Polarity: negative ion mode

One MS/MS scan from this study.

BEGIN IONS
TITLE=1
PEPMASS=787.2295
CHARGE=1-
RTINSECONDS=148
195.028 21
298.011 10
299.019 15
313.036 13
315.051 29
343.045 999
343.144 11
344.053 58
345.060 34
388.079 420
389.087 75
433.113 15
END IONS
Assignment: Troxerutin, CC1OC(OCC2OC(Oc3c(-c4ccc(OCCO)c(OCCO)c4)oc4cc(OCCO)cc(O)c4c3=O)C(O)C(O)C2O)C(O)C(O)C1O or a close isomer (C33H42O19, [M+HCOO]-).
Chance of each structure for C33H42O19 [M+HCOO]-: 14% Troxerutin, CC1OC(OCC2OC(Oc3c(-c4ccc(OCCO)c(OCCO)c4)oc4cc(OCCO)cc(O)c4c3=O)C(O)C(O)C2O)C(O)C(O)C1O; 8% CC1OC(OCC2OC(Oc3c(-c4ccc(OCCO)c(O)c4)oc4cc(OCCO)cc(OCCO)c4c3=O)C(O)C(O)C2O)C(O)C(O)C1O; 78% other
